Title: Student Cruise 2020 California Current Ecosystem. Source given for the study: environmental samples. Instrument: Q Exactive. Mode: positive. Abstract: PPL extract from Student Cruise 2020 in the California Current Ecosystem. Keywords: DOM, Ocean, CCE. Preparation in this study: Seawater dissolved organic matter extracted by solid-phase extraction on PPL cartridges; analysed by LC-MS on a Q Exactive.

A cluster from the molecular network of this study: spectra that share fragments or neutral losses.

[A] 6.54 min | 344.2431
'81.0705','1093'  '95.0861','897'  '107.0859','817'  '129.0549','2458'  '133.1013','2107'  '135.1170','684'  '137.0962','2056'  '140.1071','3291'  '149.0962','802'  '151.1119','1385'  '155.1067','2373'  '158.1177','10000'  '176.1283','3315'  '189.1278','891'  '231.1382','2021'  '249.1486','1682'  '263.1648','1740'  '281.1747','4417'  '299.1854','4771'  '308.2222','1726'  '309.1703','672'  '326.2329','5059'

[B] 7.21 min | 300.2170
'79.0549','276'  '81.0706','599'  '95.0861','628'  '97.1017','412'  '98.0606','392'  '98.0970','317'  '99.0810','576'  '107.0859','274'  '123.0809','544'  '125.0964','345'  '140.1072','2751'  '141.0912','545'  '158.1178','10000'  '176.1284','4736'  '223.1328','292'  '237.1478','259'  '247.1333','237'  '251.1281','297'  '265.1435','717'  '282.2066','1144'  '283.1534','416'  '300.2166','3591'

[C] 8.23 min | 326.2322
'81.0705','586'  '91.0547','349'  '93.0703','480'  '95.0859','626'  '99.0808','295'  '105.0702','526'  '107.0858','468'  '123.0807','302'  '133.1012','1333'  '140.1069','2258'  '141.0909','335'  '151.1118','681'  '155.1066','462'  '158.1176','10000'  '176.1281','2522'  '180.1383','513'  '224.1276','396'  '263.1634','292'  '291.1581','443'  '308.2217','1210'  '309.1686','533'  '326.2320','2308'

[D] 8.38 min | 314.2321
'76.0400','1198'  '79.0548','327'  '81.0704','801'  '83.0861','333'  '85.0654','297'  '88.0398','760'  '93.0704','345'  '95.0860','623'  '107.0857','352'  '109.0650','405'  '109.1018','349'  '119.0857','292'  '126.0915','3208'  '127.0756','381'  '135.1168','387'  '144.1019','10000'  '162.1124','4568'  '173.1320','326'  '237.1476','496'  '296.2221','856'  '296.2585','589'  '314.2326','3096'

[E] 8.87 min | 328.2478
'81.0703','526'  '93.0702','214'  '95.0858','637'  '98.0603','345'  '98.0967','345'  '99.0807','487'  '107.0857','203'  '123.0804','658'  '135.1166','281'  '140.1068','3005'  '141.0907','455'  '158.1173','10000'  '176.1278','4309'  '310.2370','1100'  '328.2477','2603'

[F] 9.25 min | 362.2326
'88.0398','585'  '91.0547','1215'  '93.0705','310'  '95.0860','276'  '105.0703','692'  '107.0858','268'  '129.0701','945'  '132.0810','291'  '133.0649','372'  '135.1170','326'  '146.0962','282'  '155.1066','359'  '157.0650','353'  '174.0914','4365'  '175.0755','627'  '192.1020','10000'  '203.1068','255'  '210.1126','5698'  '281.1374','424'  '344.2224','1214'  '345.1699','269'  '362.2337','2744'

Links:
B to E: +28.0308, +C2H4
C to E: +2.0156, +H2
D to E: +14.0157, +CH2
C to A: +18.0110, +H2O
D to F: +48.0005, +C4

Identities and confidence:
E: C18H33NO4, [M+H]+: CC(C)CC1NC(=O)CCCCCCCC(C)OC(=O)CC1O or an isomer (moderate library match).
B: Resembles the [M+H]+ spectrum of a known compound (CC(C)CC1NC(=O)CCCCCCCC(C)OC(=O)CC1O, m/z 328.2482); the precursor differs by -C2H4. That gives C16H29NO4 ([M+H]+). The scaffold is a hypothesis.
C: Assigned ions: 308.2217 C18H30NO3+, 176.1281 C8H18NO3+, 158.1176 C8H16NO2+, 151.1118 C10H15O+, 140.1069 C8H14NO+, 133.1012 C10H13+. Ion formula C18H32NO4+; adduct and structure open.
D: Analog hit: a known compound | CC(C)CC1NC(=O)CCCCCCCC(C)OC(=O)CC1O | [M+H]+ | delta -14.0157 | -CH2. So [M+H]+ of C17H31NO4. Treat the relationship as a lead only.
A: Ion formula C18H34NO5+; adduct and structure open.
F: Fragment formulas: 210.1126 C11H16NO3+, 192.1020 C11H14NO2+. Ion formula C21H32NO4+; adduct and structure open.
